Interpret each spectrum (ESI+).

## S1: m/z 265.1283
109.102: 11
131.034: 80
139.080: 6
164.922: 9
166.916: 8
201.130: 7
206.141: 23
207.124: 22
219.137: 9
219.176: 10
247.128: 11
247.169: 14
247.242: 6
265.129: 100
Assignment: Likely formula C11H20O7 ([M+H]+, ion C11H21O7+). Class: Carboxylic acids and derivatives. This ion alone may not settle the call. Observed at 2.3 min.
Annotated peaks: m/z 265.129 C11H21O7+ (precursor); m/z 207.124 C9H19O5+ loss of C2H2O2; m/z 131.034 C5H7O4+; m/z 109.102 C8H13+

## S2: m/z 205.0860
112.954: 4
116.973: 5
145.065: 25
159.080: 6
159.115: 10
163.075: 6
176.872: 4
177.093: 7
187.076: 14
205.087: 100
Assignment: Composition C12H13O3+; not identified further. Observed at 2.4 min.
Possible structures for C12H12O3 [M+H]+ (probability): 3-(3-oxo-1,2-dihydroinden-5-yl)propanoic acid, O=C(O)CCc1ccc2c(c1)C(=O)CC2 4%; 2-(6-methyl-3-oxo-1,2-dihydroinden-1-yl)acetic acid, Cc1ccc2c(c1)C(CC(=O)O)CC2=O 4%; 2-(5-methyl-3-oxo-1,2-dihydroinden-1-yl)acetic acid, Cc1ccc2c(c1)C(=O)CC2CC(=O)O 3%; something else 89%
Annotated peaks: m/z 205.087 C12H13O3+ (precursor); m/z 187.076 C12H11O2+ loss of H2O; m/z 177.093 C11H13O2+ loss of CO; m/z 163.075 C10H11O2+ loss of C2H2O; m/z 159.080 C11H11O+ loss of CH2O2; m/z 145.065 C10H9O+ loss of C2H4O2

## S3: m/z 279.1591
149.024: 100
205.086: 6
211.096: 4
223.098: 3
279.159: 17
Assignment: Likely formula C16H22O4 ([M+H]+, ion C16H23O4+). Class: Benzene and substituted derivatives. Observed at 3.6 min.
Possible structures for C16H22O4 [M+H]+ (probability): Dibutyl phthalate, CCCCOC(=O)c1ccccc1C(=O)OCCCC 25%; Dibutyl terephthalate, CCCCOC(=O)c1ccc(C(=O)OCCCC)cc1 5%; Diisobutyl phthalate, CC(C)COC(=O)c1ccccc1C(=O)OCC(C)C 4%; something else 66%
Annotated peaks: m/z 279.159 C16H23O4+ (precursor); m/z 211.096 C11H15O4+ loss of C5H8; m/z 205.086 C12H13O3+ loss of C4H10O; m/z 149.024 C8H5O3+

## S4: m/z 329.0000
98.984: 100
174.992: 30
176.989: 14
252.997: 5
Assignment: Likely formula C10H14N2O4S2 ([M+K]+, ion C10H14KN2O4S2+). Observed at 3.8 min.
Annotated peaks: m/z 176.989 C6H6KN2S+; m/z 174.992 C6H4KN2O2+; m/z 98.984 C2H4KO2+

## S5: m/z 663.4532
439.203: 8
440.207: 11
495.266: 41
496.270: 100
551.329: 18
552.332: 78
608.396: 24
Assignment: Level 3: C42H63O4P | [M+H]+ | Tris(2,4-di-tert-butylphenyl)phosphate or isomer | CC(C)(C)c1ccc(OP(=O)(Oc2ccc(C(C)(C)C)cc2C(C)(C)C)Oc2ccc(C(C)(C)C)cc2C(C)(C)C)c(C(C)(C)C)c1. Observed at 21.1 min.
Annotated peaks: m/z 551.329 C34H48O4P+; m/z 495.266 C30H40O4P+; m/z 439.203 C26H32O4P+

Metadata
Acquired on: LTQ Velos ETD
Sample: run type: blank; method: lipidomics LC-MS/MS positive mode
Dataset: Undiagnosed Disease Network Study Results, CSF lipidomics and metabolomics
